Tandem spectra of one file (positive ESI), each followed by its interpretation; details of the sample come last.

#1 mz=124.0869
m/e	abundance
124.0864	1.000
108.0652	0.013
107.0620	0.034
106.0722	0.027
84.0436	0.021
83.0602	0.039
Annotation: The ion is C6H10N3+. RT = 6.6 min.
Annotated peaks: 83.0602 C4H7N2+ (C2H3N lost); 107.0620 C6H7N2+ (NH3 lost); 124.0864 precursor

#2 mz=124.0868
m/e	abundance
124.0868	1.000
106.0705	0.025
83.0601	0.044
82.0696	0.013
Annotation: The ion is C6H10N3+. RT = 7.1 min.
Annotated peaks: 83.0601 C4H7N2+ (C2H3N lost); 124.0868 precursor

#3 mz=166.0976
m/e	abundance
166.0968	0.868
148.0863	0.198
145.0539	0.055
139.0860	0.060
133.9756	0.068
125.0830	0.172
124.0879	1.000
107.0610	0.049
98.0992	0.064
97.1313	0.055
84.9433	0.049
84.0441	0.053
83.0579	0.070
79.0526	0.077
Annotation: Likely formula C8H11N3O ([M+H]+, ion C8H12N3O+). RT = 7.6 min.
Annotated peaks: 79.0526 C6H7+ (C2H5N3O lost); 84.0441 C4H6NO+ (C4H6N2 lost); 107.0610 C6H7N2+ (C2H5NO lost); 124.0879 C6H10N3+ (C2H2O lost); 139.0860 C7H11N2O+ (HCN lost); 148.0863 C8H10N3+ (H2O lost); 166.0968 precursor

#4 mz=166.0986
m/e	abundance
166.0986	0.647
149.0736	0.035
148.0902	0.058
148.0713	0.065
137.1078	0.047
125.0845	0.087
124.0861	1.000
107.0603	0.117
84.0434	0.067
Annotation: Likely formula C8H11N3O ([M+H]+, ion C8H12N3O+). Likely class: Organonitrogen compounds. RT = 8.7 min.
Ranked candidates for C8H11N3O [M+H]+: 5% N-(4,6-dimethylpyrimidin-2-yl)acetamide, CC(=O)Nc1nc(C)cc(C)n1; 5% N-(2,5-dimethylpyrimidin-4-yl)acetamide, CC(=O)Nc1nc(C)ncc1C (in silico); 90% something else
Annotated peaks: 84.0434 C4H6NO+ (C4H6N2 lost); 107.0603 C6H7N2+ (C2H5NO lost); 124.0861 C6H10N3+ (C2H2O lost); 166.0986 precursor

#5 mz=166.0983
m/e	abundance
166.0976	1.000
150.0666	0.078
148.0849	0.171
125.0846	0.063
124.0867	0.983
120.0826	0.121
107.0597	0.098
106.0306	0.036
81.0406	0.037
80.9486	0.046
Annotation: Likely formula C8H11N3O ([M+H]+, ion C8H12N3O+). Likely class: Organonitrogen compounds. RT = 8.7 min.
Ranked candidates for C8H11N3O [M+H]+: 5% N-(4,6-dimethylpyrimidin-2-yl)acetamide, CC(=O)Nc1nc(C)cc(C)n1; 5% N-(2,5-dimethylpyrimidin-4-yl)acetamide, CC(=O)Nc1nc(C)ncc1C (in silico); 90% something else
Annotated peaks: 107.0597 C6H7N2+ (C2H5NO lost); 124.0867 C6H10N3+ (C2H2O lost); 150.0666 C7H8N3O+ (CH4 lost); 166.0976 precursor

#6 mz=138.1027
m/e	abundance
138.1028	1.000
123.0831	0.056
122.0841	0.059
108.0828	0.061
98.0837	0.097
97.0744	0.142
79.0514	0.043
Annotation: The ion is C7H12N3+. RT = 9.4 min.
Annotated peaks: 97.0744 C5H9N2+ (C2H3N lost); 138.1028 precursor

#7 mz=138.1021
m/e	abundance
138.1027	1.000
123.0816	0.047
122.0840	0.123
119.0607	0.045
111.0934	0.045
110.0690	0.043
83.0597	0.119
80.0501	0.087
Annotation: Likely formula C7H11N3 ([M+H]+, ion C7H12N3+). RT = 10.0 min.
Ranked candidates for C7H11N3 [M+H]+: 11% N-ethyl-N-methylpyrimidin-4-amine, CCN(C)c1ccncn1; 6% 2,4-diethyl-1,3,5-triazine, CCc1ncnc(CC)n1; 83% something else
Annotated peaks: 80.0501 C5H6N+ (C2H6N2 lost); 83.0597 C4H7N2+ (C3H5N lost); 138.1027 precursor

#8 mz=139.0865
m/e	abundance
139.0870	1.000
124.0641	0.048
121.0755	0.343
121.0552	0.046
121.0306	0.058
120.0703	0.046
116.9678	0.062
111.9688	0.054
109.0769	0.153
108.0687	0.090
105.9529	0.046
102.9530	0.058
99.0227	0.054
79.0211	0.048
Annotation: Likely formula C7H10N2O ([M+H]+, ion C7H11N2O+). RT = 10.5 min.
Ranked candidates for C7H10N2O [M+H]+: 17% 4-(1H-imidazol-2-yl)but-3-en-1-ol, OCCC=Cc1ncc[nH]1; 5% (pyridin-2-ylmethylamino)methanol, OCNCc1ccccn1; 78% something else
Annotated peaks: 109.0769 C6H9N2+ (CH2O lost); 121.0755 C7H9N2+ (H2O lost); 139.0870 precursor

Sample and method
Organism listed for the study: Escherichia coli
Instrument: maXis 4G
Material: culture supernatant
Medium: tryptic soy broth
Extract: solid-phase extraction, methanol eluate
Title: AMG Bloom Attack
Repository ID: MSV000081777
